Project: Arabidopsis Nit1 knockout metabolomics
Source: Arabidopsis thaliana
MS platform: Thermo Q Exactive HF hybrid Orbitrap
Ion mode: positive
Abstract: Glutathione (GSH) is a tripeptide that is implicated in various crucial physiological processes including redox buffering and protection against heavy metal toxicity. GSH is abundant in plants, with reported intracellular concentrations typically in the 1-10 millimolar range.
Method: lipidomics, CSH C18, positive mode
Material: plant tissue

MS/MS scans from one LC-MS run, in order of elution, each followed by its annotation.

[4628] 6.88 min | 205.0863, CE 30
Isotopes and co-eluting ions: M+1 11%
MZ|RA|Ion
121.029|2.1|
149.023|100.0|C8H5O3+
The ion is C12H13O3+. Possibly formed in the source. (p = 0.96)

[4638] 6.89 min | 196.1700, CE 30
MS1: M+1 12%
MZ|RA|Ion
81.070|0.8|C6H9+
84.044|0.9|C4H6NO+
95.086|0.8|C7H11+
196.170|100.0|precursor
The ion is C12H22NO+. (p = 1.00)

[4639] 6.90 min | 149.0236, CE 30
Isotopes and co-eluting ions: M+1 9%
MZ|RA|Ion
93.034|2.5|C6H5O+
111.044|0.9|
121.028|22.6|C7H5O2+
121.040|6.4|
149.024|100.0|precursor
The ion is C8H5O3+. (p = 1.00)

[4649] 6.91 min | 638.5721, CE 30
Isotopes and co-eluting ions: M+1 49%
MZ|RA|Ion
81.070|12.2|C6H9+
83.086|10.0|C6H11+
95.086|12.2|C7H11+
109.101|7.2|C8H13+
121.101|6.9|C9H13+
262.253|8.1|C18H32N+
280.264|8.4|C18H34NO+
339.290|100.0|C21H39O3+
603.535|44.5|C39H71O4+
620.599|33.6|
Level 3: DG 18:1_18:1 | C39H72O5 | [M+NH4]+. Double-bond positions are not determined.

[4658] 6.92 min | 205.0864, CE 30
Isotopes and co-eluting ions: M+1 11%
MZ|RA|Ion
149.024|100.0|C8H5O3+
The ion is C12H13O3+. Possibly formed in the source. (p = 0.96)

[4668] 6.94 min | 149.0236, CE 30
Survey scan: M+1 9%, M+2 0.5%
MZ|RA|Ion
93.034|2.6|C6H5O+
111.044|0.7|
121.028|24.1|C7H5O2+
121.039|5.7|
149.024|100.0|precursor
The ion is C8H5O3+. (p = 1.00)

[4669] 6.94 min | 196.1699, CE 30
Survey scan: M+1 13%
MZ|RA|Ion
81.070|0.7|C6H9+
84.045|0.8|C4H6NO+
95.086|0.8|C7H11+
196.170|100.0|precursor
The ion is C12H22NO+. (p = 1.00)

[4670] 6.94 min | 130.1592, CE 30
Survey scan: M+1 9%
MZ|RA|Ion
74.097|10.9|C4H12N+
86.096|1.4|
88.112|53.4|C5H14N+
130.159|100.0|precursor
The ion is C8H20N+. Class: Organonitrogen compounds. (p = 1.00)

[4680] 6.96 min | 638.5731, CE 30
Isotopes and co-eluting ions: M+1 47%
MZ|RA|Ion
81.070|33.3|C6H9+
83.086|21.1|C6H11+
95.086|35.8|C7H11+
97.101|15.1|C7H13+
109.102|15.5|C8H13+
337.274|88.5|C21H37O3+
339.290|72.9|C21H39O3+
341.305|100.0|C21H41O3+
603.535|77.4|C39H71O4+
620.597|14.7|
Lipid: DG 36:2 (C39H72O5, [M+NH4]+).

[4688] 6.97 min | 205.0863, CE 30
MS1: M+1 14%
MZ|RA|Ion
121.028|2.0|
149.023|100.0|C8H5O3+
The ion is C12H13O3+. Possibly formed in the source. (p = 0.96)

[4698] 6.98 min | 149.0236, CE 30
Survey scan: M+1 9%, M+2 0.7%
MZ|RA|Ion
86.006|0.5|
93.034|2.3|C6H5O+
111.044|1.0|
121.029|22.4|C7H5O2+
121.040|4.6|
123.890|0.5|
149.024|100.0|precursor
The ion is C8H5O3+. (p = 1.00)

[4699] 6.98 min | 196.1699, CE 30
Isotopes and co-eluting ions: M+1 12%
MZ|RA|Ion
81.070|0.6|C6H9+
84.045|0.9|C4H6NO+
95.086|0.8|C7H11+
196.170|100.0|precursor
The ion is C12H22NO+. (p = 1.00)

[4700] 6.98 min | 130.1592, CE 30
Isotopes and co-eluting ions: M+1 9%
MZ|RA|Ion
74.097|11.0|C4H12N+
86.097|1.6|
88.112|57.5|C5H14N+
130.159|100.0|precursor
The ion is C8H20N+. Class: Organonitrogen compounds. (p = 1.00)

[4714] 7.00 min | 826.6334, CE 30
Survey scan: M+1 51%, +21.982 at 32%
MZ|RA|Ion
81.070|17.4|C6H9+
83.086|8.3|C6H11+
93.070|4.1|C7H9+
95.086|16.0|C7H11+
97.101|6.8|C7H13+
109.101|7.6|C8H13+
123.117|5.2|C9H15+
306.279|4.1|C20H36NO+
349.347|4.3|C24H45O+
685.614|100.0|C45H81O4+
[M+H]+ of PE 42:3, C47H88NO8P (rule-based lipid annotation). Only the total of carbons and double bonds is known.

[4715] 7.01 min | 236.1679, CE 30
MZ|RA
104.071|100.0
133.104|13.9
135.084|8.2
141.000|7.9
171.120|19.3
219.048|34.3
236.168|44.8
No annotation.

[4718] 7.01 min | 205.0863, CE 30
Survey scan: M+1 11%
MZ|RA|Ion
121.029|2.2|
149.023|100.0|C8H5O3+
The ion is C12H13O3+. Possibly formed in the source. (p = 0.96)

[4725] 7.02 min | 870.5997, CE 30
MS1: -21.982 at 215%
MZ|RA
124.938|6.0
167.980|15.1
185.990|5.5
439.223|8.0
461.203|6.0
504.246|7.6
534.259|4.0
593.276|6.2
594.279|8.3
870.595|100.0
No confident match or formula.

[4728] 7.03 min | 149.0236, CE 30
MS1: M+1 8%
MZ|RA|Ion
93.034|3.0|C6H5O+
111.044|1.0|
121.029|24.3|C7H5O2+
121.040|4.4|
149.024|100.0|precursor
The ion is C8H5O3+. (p = 1.00)

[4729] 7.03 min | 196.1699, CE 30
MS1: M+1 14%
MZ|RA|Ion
81.070|0.7|C6H9+
84.045|0.9|C4H6NO+
95.086|0.9|C7H11+
196.170|100.0|precursor
The ion is C12H22NO+. (p = 1.00)

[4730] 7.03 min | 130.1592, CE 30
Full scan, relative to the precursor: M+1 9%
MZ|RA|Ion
74.097|9.3|C4H12N+
86.096|1.2|
88.112|56.2|C5H14N+
130.159|100.0|precursor
The ion is C8H20N+. Class: Organonitrogen compounds. (p = 1.00)
